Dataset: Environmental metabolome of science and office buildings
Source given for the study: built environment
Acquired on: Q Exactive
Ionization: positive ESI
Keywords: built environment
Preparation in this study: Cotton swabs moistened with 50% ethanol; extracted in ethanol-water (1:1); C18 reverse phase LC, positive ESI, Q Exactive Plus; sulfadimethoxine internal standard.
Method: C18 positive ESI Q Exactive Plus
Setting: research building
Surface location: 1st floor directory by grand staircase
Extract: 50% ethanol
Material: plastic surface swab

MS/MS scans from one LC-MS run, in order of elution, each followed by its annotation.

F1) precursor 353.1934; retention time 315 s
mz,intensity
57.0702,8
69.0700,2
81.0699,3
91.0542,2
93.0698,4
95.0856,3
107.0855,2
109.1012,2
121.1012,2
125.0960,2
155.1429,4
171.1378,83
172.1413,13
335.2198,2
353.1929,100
Likely formula C17H30O6 ([M+Na]+, ion C17H30NaO6+). Another ion of the same compound would help confirm this. (p = 0.91).
Annotated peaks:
  353.1929 C17H30NaO6+ precursor
  171.1378 C10H19O2+
  155.1429 C10H19O+
  93.0698 C7H9+
  57.0702 C4H9+

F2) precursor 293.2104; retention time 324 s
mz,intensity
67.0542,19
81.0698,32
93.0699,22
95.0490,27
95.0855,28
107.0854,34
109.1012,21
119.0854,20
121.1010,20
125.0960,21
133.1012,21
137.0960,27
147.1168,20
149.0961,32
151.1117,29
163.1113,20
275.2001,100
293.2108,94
Ion formula C18H29O3+; adduct and structure open. Class: Fatty Acyls. (p = 1.00).
Annotated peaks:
  293.2108 C18H29O3+ precursor
  275.2001 C18H27O2+ loss of H2O
  163.1113 C11H15O+
  151.1117 C10H15O+
  149.0961 C10H13O+
  147.1168 C11H15+
  137.0960 C9H13O+
  133.1012 C10H13+
  125.0960 C8H13O+
  121.1010 C9H13+
  119.0854 C9H11+
  109.1012 C8H13+
  107.0854 C8H11+
  95.0855 C7H11+
  95.0490 C6H7O+
  93.0699 C7H9+
  81.0698 C6H9+
  67.0542 C5H7+

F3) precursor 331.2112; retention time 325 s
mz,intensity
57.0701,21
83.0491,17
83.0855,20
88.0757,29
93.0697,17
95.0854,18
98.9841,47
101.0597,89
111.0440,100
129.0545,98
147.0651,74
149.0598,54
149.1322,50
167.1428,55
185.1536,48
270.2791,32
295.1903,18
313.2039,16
Likely formula C17H30O6 ([M+H]+, ion C17H31O6+). (p = 0.98).
Annotated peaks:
  295.1903 C17H27O4+ loss of 2 H2O
  185.1536 C11H21O2+
  167.1428 C11H19O+
  149.1322 C11H17+
  149.0598 C9H9O2+
  147.0651 C6H11O4+
  129.0545 C6H9O3+
  111.0440 C6H7O2+
  101.0597 C5H9O2+
  95.0854 C7H11+
  93.0697 C7H9+
  83.0855 C6H11+
  83.0491 C5H7O+
  57.0701 C4H9+
Structure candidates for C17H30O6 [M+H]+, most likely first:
  O=C(O)CCCCCCCCCCOC(=O)CCCCC(=O)O (in silico), p=8%
  CCCCCCCCC(CC(=O)O)OC(=O)CCCCC(=O)O (in silico), p=3%
  something else, p=89%

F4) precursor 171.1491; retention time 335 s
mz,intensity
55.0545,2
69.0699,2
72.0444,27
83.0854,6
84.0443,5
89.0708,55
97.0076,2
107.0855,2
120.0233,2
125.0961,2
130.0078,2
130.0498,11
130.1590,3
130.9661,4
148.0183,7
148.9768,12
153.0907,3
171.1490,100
Likely formula C9H18N2O ([M+H]+, ion C9H19N2O+). (p = 0.90).
Annotated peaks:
  171.1490 C9H19N2O+ precursor
  125.0961 C8H13O+ loss of CH6N2
  89.0708 C3H9N2O+ loss of C6H10
  84.0443 C4H6NO+ loss of C5H13N
  83.0854 C6H11+ loss of C3H8N2O
  72.0444 C3H6NO+ loss of C6H13N
  69.0699 C5H9+
  55.0545 C4H7+
Structure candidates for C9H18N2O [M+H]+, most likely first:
  3-Cyclohexyl-1,1-dimethylurea, CN(C)C(=O)NC1CCCCC1, p=14%
  something else, p=86%

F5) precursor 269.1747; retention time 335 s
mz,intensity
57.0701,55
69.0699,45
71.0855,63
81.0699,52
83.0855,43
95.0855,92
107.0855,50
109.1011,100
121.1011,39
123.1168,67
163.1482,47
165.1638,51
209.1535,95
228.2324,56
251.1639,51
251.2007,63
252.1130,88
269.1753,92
Ion formula C15H25O4+; adduct and structure open. (p = 1.00).
Annotated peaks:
  269.1753 C15H25O4+ precursor
  251.1639 C15H23O3+ loss of H2O
  209.1535 C13H21O2+ loss of C2H4O2
  165.1638 C12H21+
  163.1482 C12H19+
  123.1168 C9H15+
  121.1011 C9H13+
  109.1011 C8H13+
  107.0855 C8H11+
  95.0855 C7H11+
  83.0855 C6H11+
  81.0699 C6H9+
  71.0855 C5H11+
  69.0699 C5H9+
  57.0701 C4H9+

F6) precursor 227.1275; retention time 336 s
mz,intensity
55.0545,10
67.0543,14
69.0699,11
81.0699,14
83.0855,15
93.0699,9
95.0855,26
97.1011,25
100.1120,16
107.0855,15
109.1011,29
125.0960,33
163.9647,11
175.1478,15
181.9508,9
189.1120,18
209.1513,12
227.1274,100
Ion formula C12H19O4+; adduct and structure open. May be an in-source fragment. (p = 0.97).
Annotated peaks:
  227.1274 C12H19O4+ precursor
  189.1120 C9H17O4+ loss of C3H2
  125.0960 C8H13O+
  109.1011 C8H13+
  107.0855 C8H11+
  97.1011 C7H13+
  95.0855 C7H11+
  93.0699 C7H9+
  83.0855 C6H11+
  81.0699 C6H9+
  69.0699 C5H9+
  67.0543 C5H7+
  55.0545 C4H7+

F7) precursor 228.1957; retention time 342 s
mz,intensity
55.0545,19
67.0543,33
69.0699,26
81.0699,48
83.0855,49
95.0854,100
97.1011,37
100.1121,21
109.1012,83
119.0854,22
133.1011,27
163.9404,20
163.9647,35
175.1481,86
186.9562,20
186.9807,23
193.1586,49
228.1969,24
Ion formula C13H26NO2+; adduct and structure open. Class: Fatty Acyls. (p = 1.00).
Annotated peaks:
  228.1969 C13H26NO2+ precursor
  193.1586 C13H21O+ loss of H2O + NH3
  175.1481 C13H19+ loss of 2 H2O + NH3
  133.1011 C10H13+ loss of C3H13NO2
  119.0854 C9H11+
  109.1012 C8H13+
  100.1121 C6H14N+
  97.1011 C7H13+
  95.0854 C7H11+
  83.0855 C6H11+
  81.0699 C6H9+
  69.0699 C5H9+
  67.0543 C5H7+
  55.0545 C4H7+

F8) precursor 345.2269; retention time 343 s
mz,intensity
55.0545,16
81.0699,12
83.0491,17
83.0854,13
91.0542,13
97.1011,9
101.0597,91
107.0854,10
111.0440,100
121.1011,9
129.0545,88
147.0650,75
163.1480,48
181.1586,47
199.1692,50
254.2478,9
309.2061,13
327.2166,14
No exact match. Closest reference: 3-hydroxylauroyl glutamic acid, CCCCCCCCCC(O)CC(=O)NC(CCC(=O)O)C(=O)O ([M+H]+ 346.2224), shifted by -0.9952 (+CH -N). (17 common, 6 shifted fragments) Likely C18H32O6, observed as [M+H]+. The formula is firmer than the structure.
Annotated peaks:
  327.2166 C18H31O5+ loss of H2O
  309.2061 C18H29O4+ loss of 2 H2O
  181.1586 C12H21O+
  163.1480 C12H19+
  147.0650 C6H11O4+
  129.0545 C6H9O3+
  121.1011 C9H13+
  107.0854 C8H11+
  101.0597 C5H9O2+
  97.1011 C7H13+
  83.0854 C6H11+
  83.0491 C5H7O+
  81.0699 C6H9+
  55.0545 C4H7+

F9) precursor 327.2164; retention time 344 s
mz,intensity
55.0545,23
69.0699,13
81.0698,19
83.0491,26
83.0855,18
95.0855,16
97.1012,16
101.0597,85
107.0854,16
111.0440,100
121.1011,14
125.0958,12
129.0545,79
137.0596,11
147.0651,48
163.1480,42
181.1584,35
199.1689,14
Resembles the [M+H-H2O]+ spectrum of 3-hydroxylauroyl glutamic acid (CCCCCCCCCC(O)CC(=O)NC(CCC(=O)O)C(=O)O, m/z 328.2118); the precursor differs by +CH -N. 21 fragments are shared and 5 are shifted. That gives C18H31O5+. The link is tentative.
Annotated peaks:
  181.1584 C12H21O+
  163.1480 C12H19+
  147.0651 C6H11O4+
  129.0545 C6H9O3+
  121.1011 C9H13+
  107.0854 C8H11+
  101.0597 C5H9O2+
  97.1012 C7H13+
  95.0855 C7H11+
  83.0855 C6H11+
  83.0491 C5H7O+
  81.0698 C6H9+
  69.0699 C5H9+
  55.0545 C4H7+

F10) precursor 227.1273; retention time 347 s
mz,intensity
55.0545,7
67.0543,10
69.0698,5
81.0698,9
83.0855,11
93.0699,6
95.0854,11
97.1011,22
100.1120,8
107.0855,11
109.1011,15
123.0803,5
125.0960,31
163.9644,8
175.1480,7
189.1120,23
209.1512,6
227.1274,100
Ion formula C12H19O4+; adduct and structure open. (p = 0.99).
Annotated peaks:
  227.1274 C12H19O4+ precursor
  189.1120 C9H17O4+ loss of C3H2
  125.0960 C8H13O+
  123.0803 C8H11O+
  109.1011 C8H13+
  107.0855 C8H11+
  97.1011 C7H13+
  95.0854 C7H11+
  93.0699 C7H9+
  83.0855 C6H11+
  81.0698 C6H9+
  69.0698 C5H9+
  67.0543 C5H7+
  55.0545 C4H7+

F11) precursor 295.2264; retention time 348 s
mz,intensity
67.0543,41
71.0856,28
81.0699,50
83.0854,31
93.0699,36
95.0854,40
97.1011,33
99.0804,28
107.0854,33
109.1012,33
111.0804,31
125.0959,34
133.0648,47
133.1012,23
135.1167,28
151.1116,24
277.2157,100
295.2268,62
Ion formula C18H31O3+; adduct and structure open. (p = 0.99).
Annotated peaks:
  295.2268 C18H31O3+ precursor
  277.2157 C18H29O2+ loss of H2O
  151.1116 C10H15O+
  135.1167 C10H15+
  133.1012 C10H13+
  133.0648 C9H9O+
  125.0959 C8H13O+
  111.0804 C7H11O+
  109.1012 C8H13+
  107.0854 C8H11+
  99.0804 C6H11O+
  97.1011 C7H13+
  95.0854 C7H11+
  93.0699 C7H9+
  83.0854 C6H11+
  81.0699 C6H9+
  71.0856 C5H11+
  67.0543 C5H7+

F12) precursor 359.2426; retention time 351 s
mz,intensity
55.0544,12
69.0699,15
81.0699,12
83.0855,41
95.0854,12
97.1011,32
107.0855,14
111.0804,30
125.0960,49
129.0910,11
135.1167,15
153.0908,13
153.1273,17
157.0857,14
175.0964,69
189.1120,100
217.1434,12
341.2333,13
Likely formula C19H34O6 ([M+H]+, ion C19H35O6+). (p = 0.98).
Annotated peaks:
  217.1434 C11H21O4+
  189.1120 C9H17O4+
  175.0964 C8H15O4+
  157.0857 C8H13O3+
  153.1273 C10H17O+
  153.0908 C9H13O2+
  135.1167 C10H15+
  129.0910 C7H13O2+
  125.0960 C8H13O+
  111.0804 C7H11O+
  107.0855 C8H11+
  97.1011 C7H13+
  95.0854 C7H11+
  83.0855 C6H11+
  81.0699 C6H9+
  69.0699 C5H9+
  55.0544 C4H7+

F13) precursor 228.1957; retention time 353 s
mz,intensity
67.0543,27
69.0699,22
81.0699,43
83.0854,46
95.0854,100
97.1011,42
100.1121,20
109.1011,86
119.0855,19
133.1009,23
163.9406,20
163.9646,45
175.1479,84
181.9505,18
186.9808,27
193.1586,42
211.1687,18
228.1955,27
Ion formula C13H26NO2+; adduct and structure open. Class: Fatty Acyls. (p = 1.00).
Annotated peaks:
  228.1955 C13H26NO2+ precursor
  211.1687 C13H23O2+ loss of NH3
  193.1586 C13H21O+ loss of H2O + NH3
  175.1479 C13H19+ loss of 2 H2O + NH3
  133.1009 C10H13+ loss of C3H13NO2
  119.0855 C9H11+
  109.1011 C8H13+
  100.1121 C6H14N+
  97.1011 C7H13+
  95.0854 C7H11+
  83.0854 C6H11+
  81.0699 C6H9+
  69.0699 C5H9+
  67.0543 C5H7+

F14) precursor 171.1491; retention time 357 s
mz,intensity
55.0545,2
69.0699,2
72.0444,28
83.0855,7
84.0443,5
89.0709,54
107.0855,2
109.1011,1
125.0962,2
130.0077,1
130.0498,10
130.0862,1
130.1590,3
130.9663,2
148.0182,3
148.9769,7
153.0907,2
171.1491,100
Likely formula C9H18N2O ([M+H]+, ion C9H19N2O+). (p = 0.91).
Annotated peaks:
  171.1491 C9H19N2O+ precursor
  89.0709 C3H9N2O+ loss of C6H10
  84.0443 C4H6NO+ loss of C5H13N
  83.0855 C6H11+ loss of C3H8N2O
  72.0444 C3H6NO+ loss of C6H13N
Structure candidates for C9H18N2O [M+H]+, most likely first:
  3-Cyclohexyl-1,1-dimethylurea, CN(C)C(=O)NC1CCCCC1, p=14%
  something else, p=86%

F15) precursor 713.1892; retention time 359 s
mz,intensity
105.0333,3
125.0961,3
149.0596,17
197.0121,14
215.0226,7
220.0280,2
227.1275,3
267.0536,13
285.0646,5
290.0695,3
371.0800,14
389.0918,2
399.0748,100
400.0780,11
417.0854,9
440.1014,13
No confident match or formula.

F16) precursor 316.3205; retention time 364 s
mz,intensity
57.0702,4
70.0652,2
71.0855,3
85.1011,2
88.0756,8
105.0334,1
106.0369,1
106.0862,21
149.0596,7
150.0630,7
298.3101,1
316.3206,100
Ion formula C19H42NO2+; adduct and structure open. (p = 0.99).
Annotated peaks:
  316.3206 C19H42NO2+ precursor
  298.3101 C19H40NO+ loss of H2O
  85.1011 C6H13+
  71.0855 C5H11+
  57.0702 C4H9+

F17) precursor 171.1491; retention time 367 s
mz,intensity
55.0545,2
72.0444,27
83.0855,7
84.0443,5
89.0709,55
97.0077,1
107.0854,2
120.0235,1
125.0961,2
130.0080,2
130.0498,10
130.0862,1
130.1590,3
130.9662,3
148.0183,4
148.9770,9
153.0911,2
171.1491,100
Likely formula C9H18N2O ([M+H]+, ion C9H19N2O+). (p = 0.91).
Annotated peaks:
  171.1491 C9H19N2O+ precursor
  89.0709 C3H9N2O+ loss of C6H10
  84.0443 C4H6NO+ loss of C5H13N
  83.0855 C6H11+ loss of C3H8N2O
  72.0444 C3H6NO+ loss of C6H13N
Structure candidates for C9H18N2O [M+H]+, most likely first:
  3-Cyclohexyl-1,1-dimethylurea, CN(C)C(=O)NC1CCCCC1, p=14%
  something else, p=86%

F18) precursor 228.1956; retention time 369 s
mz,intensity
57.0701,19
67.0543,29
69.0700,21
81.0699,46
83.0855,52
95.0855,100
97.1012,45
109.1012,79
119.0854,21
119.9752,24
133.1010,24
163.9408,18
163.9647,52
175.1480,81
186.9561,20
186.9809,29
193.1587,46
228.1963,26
Ion formula C13H26NO2+; adduct and structure open. (p = 0.99).
Annotated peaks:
  228.1963 C13H26NO2+ precursor
  193.1587 C13H21O+ loss of H2O + NH3
  175.1480 C13H19+ loss of 2 H2O + NH3
  133.1010 C10H13+ loss of C3H13NO2
  119.0854 C9H11+
  109.1012 C8H13+
  97.1012 C7H13+
  95.0855 C7H11+
  83.0855 C6H11+
  81.0699 C6H9+
  69.0700 C5H9+
  67.0543 C5H7+
  57.0701 C4H9+

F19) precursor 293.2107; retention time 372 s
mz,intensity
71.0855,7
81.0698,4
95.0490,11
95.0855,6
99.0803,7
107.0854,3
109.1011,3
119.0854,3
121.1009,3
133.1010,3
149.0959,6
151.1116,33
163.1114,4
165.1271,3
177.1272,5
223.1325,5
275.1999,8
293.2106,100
Ion formula C18H29O3+; adduct and structure open. (p = 1.00).
Annotated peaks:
  293.2106 C18H29O3+ precursor
  275.1999 C18H27O2+ loss of H2O
  223.1325 C13H19O3+ loss of C5H10
  177.1272 C12H17O+
  165.1271 C11H17O+
  163.1114 C11H15O+
  151.1116 C10H15O+
  149.0959 C10H13O+
  133.1010 C10H13+
  121.1009 C9H13+
  119.0854 C9H11+
  109.1011 C8H13+
  107.0854 C8H11+
  99.0803 C6H11O+
  95.0855 C7H11+
  95.0490 C6H7O+
  81.0698 C6H9+
  71.0855 C5H11+

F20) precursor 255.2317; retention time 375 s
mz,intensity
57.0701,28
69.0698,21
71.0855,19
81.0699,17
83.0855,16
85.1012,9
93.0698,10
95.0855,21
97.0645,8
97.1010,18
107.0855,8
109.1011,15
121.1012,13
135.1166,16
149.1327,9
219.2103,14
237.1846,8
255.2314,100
Ion formula C16H31O2+; adduct and structure open. Class: Fatty Acyls. (p = 1.00).
Annotated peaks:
  255.2314 C16H31O2+ precursor
  219.2103 C16H27+ loss of 2 H2O
  135.1166 C10H15+
  121.1012 C9H13+
  109.1011 C8H13+
  107.0855 C8H11+
  97.1010 C7H13+
  97.0645 C6H9O+
  95.0855 C7H11+
  93.0698 C7H9+
  85.1012 C6H13+
  83.0855 C6H11+
  81.0699 C6H9+
  71.0855 C5H11+
  69.0698 C5H9+
  57.0701 C4H9+

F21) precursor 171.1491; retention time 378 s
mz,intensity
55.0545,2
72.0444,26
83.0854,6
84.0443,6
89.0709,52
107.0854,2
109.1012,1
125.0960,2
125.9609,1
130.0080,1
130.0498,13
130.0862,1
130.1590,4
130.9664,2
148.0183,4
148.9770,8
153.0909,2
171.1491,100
Likely formula C9H18N2O ([M+H]+, ion C9H19N2O+). (p = 0.91).
Annotated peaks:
  171.1491 C9H19N2O+ precursor
  89.0709 C3H9N2O+ loss of C6H10
  84.0443 C4H6NO+ loss of C5H13N
  83.0854 C6H11+ loss of C3H8N2O
  72.0444 C3H6NO+ loss of C6H13N
Structure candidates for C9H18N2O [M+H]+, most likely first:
  3-Cyclohexyl-1,1-dimethylurea, CN(C)C(=O)NC1CCCCC1, p=14%
  something else, p=86%

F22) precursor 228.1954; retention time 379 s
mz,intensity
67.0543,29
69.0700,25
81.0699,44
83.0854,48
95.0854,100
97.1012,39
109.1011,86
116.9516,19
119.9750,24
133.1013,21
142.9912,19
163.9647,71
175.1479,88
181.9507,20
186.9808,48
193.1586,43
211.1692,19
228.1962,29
Ion formula C13H26NO2+; adduct and structure open. (p = 0.99).
Annotated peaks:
  228.1962 C13H26NO2+ precursor
  211.1692 C13H23O2+ loss of NH3
  193.1586 C13H21O+ loss of H2O + NH3
  175.1479 C13H19+ loss of 2 H2O + NH3
  133.1013 C10H13+ loss of C3H13NO2
  109.1011 C8H13+
  97.1012 C7H13+
  95.0854 C7H11+
  83.0854 C6H11+
  81.0699 C6H9+
  69.0700 C5H9+
  67.0543 C5H7+

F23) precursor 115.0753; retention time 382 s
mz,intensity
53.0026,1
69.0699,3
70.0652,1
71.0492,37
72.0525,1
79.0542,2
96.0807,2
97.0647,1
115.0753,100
Ion formula C6H11O2+; adduct and structure open. (p = 1.00).
Annotated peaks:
  115.0753 C6H11O2+ precursor
  79.0542 C6H7+ loss of 2 H2O
  71.0492 C4H7O+ loss of C2H4O
  69.0699 C5H9+ loss of CH2O2

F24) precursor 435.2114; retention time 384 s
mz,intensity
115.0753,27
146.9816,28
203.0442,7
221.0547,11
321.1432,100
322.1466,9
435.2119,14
Likely formula C18H37O8P ([M+Na]+, ion C18H37NaO8P+). Class: Organic phosphoric acids and derivatives. (p = 0.98).
Annotated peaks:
  435.2119 C18H37NaO8P+ precursor
  321.1432 C12H27NaO6P+
  221.0547 C6H15NaO5P+
  203.0442 C6H13NaO4P+
  146.9816 C2H5NaO4P+
  115.0753 C6H11O2+
Structure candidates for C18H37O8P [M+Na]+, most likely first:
  bis(2-butoxyethyl) 2-(4-oxobutoxy)ethyl phosphate, CCCCOCCOP(=O)(OCCOCCCC)OCCOCCCC=O, p=11%
  CCCCOCCOP(=O)(OCCOCCCC)OCCOC(=O)CCC (in silico), p=8%
  CCCCOCCOP(=O)(OCCOCCCC)OCCOC(=O)C(C)C (in silico), p=3%
  something else, p=78%

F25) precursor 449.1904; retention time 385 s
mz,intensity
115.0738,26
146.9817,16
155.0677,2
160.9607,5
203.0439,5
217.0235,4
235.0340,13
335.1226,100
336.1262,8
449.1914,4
No annotation.

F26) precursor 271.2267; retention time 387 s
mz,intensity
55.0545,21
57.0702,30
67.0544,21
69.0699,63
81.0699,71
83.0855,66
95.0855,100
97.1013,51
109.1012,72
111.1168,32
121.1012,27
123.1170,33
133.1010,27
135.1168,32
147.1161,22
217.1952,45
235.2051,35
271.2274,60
Likely formula C16H30O3 ([M+H]+, ion C16H31O3+). Class: Fatty Acyls. (p = 0.92).
Annotated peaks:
  271.2274 C16H31O3+ precursor
  235.2051 C16H27O+ loss of 2 H2O
  217.1952 C16H25+ loss of 3 H2O
  147.1161 C11H15+
  135.1168 C10H15+
  133.1010 C10H13+
  123.1170 C9H15+
  121.1012 C9H13+
  111.1168 C8H15+
  109.1012 C8H13+
  97.1013 C7H13+
  95.0855 C7H11+
  83.0855 C6H11+
  81.0699 C6H9+
  69.0699 C5H9+
  67.0544 C5H7+
  57.0702 C4H9+
  55.0545 C4H7+

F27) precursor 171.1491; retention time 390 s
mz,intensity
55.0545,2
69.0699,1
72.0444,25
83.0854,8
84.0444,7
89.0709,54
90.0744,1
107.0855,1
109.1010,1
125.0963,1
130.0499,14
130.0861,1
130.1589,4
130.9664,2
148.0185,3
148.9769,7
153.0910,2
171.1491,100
Likely formula C9H18N2O ([M+H]+, ion C9H19N2O+). (p = 0.91).
Annotated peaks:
  171.1491 C9H19N2O+ precursor
  89.0709 C3H9N2O+ loss of C6H10
  84.0444 C4H6NO+ loss of C5H13N
  83.0854 C6H11+ loss of C3H8N2O
  72.0444 C3H6NO+ loss of C6H13N
Structure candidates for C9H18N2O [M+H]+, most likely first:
  3-Cyclohexyl-1,1-dimethylurea, CN(C)C(=O)NC1CCCCC1, p=14%
  something else, p=86%

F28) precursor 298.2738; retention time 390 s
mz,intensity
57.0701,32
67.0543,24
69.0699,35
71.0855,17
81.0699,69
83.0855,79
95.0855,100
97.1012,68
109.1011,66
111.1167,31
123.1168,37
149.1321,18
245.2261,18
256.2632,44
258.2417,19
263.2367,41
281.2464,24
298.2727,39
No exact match. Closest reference: FA 18:1 amide ([M+H]+ 282.2791), shifted by +15.9949 (+O). 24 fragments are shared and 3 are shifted. So [M+H]+ of C18H35NO2. The scaffold is a hypothesis.
Annotated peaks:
  298.2727 C18H36NO2+ precursor
  281.2464 C18H33O2+ loss of NH3
  263.2367 C18H31O+ loss of H2O + NH3
  256.2632 C16H34NO+ loss of C2H2O
  149.1321 C11H17+
  123.1168 C9H15+
  111.1167 C8H15+
  109.1011 C8H13+
  97.1012 C7H13+
  95.0855 C7H11+
  83.0855 C6H11+
  81.0699 C6H9+
  71.0855 C5H11+
  69.0699 C5H9+
  67.0543 C5H7+
  57.0701 C4H9+

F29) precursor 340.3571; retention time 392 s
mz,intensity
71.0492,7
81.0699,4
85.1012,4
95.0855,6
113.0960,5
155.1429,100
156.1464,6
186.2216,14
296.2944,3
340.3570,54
Ion formula C22H46NO+; adduct and structure open. (p = 1.00).
Annotated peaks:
  340.3570 C22H46NO+ precursor
  186.2216 C12H28N+
  155.1429 C10H19O+
  113.0960 C7H13O+
  95.0855 C7H11+
  85.1012 C6H13+
  71.0492 C4H7O+
